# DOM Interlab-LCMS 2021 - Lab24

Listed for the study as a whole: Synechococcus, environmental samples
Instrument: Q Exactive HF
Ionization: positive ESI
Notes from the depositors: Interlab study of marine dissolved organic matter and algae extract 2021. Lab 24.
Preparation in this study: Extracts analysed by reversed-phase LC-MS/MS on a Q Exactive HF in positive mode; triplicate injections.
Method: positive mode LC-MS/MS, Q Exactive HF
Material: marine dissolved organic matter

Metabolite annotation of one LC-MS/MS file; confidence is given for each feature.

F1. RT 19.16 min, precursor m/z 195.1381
195.138, 100 "C12H19O2+ precursor"; 135.117, 33 "C10H15+ loss of C2H4O2"; 133.101, 32 "C10H13+ loss of C2H6O2"; 177.091, 24; 107.086, 23 "C8H11+ loss of C4H8O2"; 149.133, 22 "C11H17+ loss of CH2O2"; 177.128, 20 "C12H17O+ loss of H2O"; 121.101, 19 "C9H13+ loss of C3H6O2"; 83.049, 19 "C5H7O+"; 93.070, 18 "C7H9+"; 81.070, 17 "C6H9+"; 163.039, 17; 159.117, 16 "C12H15+ loss of 2 H2O"; 135.081, 13 "C9H11O+ loss of C3H8O"; 167.143, 13 "C11H19O+ loss of CO"; 95.086, 12 "C7H11+"; 111.044, 11 "C6H7O2+ loss of C6H12"; 177.164, 11; 79.054, 10 "C6H7+"; 111.081, 10 "C7H11O+ loss of C5H8O"; 67.054, 9 "C5H7+"; 105.070, 8 "C8H9+ loss of C4H10O2"
ID: The ion is C12H19O2+. (p = 1.00)

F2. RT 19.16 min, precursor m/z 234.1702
203.128, 100 "C10H19O4+ loss of CH5N"; 125.096, 38 "C8H13O+"; 111.117, 26 "C8H15+"; 115.075, 19 "C6H11O2+"; 97.101, 16 "C7H13+"; 217.107, 15; 217.143, 14 "C11H21O4+ loss of NH3"; 69.070, 12 "C5H9+"; 153.091, 9 "C9H13O2+ loss of C2H11NO2"; 135.081, 8 "C9H11O+ loss of C2H13NO3"; 129.055, 7; 157.123, 7 "C9H17O2+ loss of C2H7NO2"; 83.086, 7 "C6H11+"; 199.170, 6; 107.086, 6 "C8H11+"; 55.055, 6 "C4H7+"; 129.091, 6 "C7H13O2+"; 185.117, 6 "C10H17O3+ loss of CH7NO"; 101.060, 5 "C5H9O2+"; 174.136, 4
ID: The ion is C11H24NO4+. (p = 1.00)

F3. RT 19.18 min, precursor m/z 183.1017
99.044, 100 "C5H7O2+ loss of C5H8O"; 57.070, 83 "C4H9+"; 105.034, 72 "C7H5O+ loss of C3H10O2"; 137.133, 46; 155.107, 45 "C9H15O2+ loss of CO"; 95.086, 44 "C7H11+ loss of C3H4O3"; 155.143, 42; 109.101, 41 "C8H13+ loss of C2H2O3"; 81.070, 39 "C6H9+"; 127.039, 39 "C6H7O3+ loss of C4H8"; 183.102, 31 "C10H15O3+ precursor"; 137.096, 31 "C9H13O+ loss of CH2O2"; 123.117, 20; 123.081, 16 "C8H11O+ loss of C2H4O2"; 165.128, 16; 147.117, 12; 67.054, 12 "C5H7+"; 109.065, 11 "C7H9O+ loss of C3H6O2"; 69.070, 11 "C5H9+"; 85.065, 11 "C5H9O+ loss of C5H6O2"; 71.049, 8 "C4H7O+"; 121.101, 8 "C9H13+ loss of CH2O3"
ID: Likely formula C10H14O3 ([M+H]+, ion C10H15O3+). (p = 0.85)

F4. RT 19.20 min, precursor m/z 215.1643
151.148, 100 "C11H19+ loss of CH2O2 + H2O"; 137.133, 90 "C10H17+ loss of C2H6O3"; 95.086, 74 "C7H11+"; 81.070, 57 "C6H9+"; 183.138, 49 "C11H19O2+ loss of CH4O"; 201.149, 41 "C11H21O3+ loss of CH2"; 155.143, 40 "C10H19O+ loss of C2H4O2"; 147.117, 31 "C11H15+ loss of CH8O3"; 165.128, 28 "C11H17O+ loss of CH6O2"; 109.101, 27 "C8H13+"; 127.112, 18 "C8H15O+ loss of C4H8O2"; 69.070, 17 "C5H9+"; 111.117, 14 "C8H15+"; 73.065, 13 "C4H9O+"; 83.086, 12 "C6H11+"; 97.101, 11 "C7H13+"; 123.117, 9 "C9H15+ loss of C3H8O3"; 67.054, 8 "C5H7+"; 119.086, 8 "C9H11+ loss of C3H12O3"; 85.065, 7 "C5H9O+"; 161.132, 7 "C12H17+ loss of 3 H2O"; 169.159, 7 "C11H21O+ loss of CH2O2"
ID: The ion is C12H23O3+. (p = 1.00)

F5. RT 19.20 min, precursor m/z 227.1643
151.148, 100 "C11H19+ loss of C2H4O3"; 191.180, 99; 109.101, 74 "C8H13+"; 149.133, 67 "C11H17+ loss of C2H6O3"; 95.086, 65 "C7H11+"; 135.117, 53 "C10H15+ loss of C3H8O3"; 121.101, 49 "C9H13+"; 123.117, 38 "C9H15+"; 69.070, 33 "C5H9+"; 107.086, 27 "C8H11+"; 83.086, 20 "C6H11+"; 153.128, 17 "C10H17O+ loss of C3H6O2"; 81.070, 15 "C6H9+"; 195.138, 14 "C12H19O2+ loss of CH4O"; 93.070, 13 "C7H9+"; 85.065, 12 "C5H9O+"; 167.143, 11 "C11H19O+ loss of C2H4O2"; 97.101, 11 "C7H13+"; 111.117, 11 "C8H15+"; 99.081, 10 "C6H11O+"; 139.112, 10 "C9H15O+ loss of C4H8O2"; 127.112, 10 "C8H15O+"
ID: The ion is C13H23O3+. Possibly formed in the source. (p = 1.00)
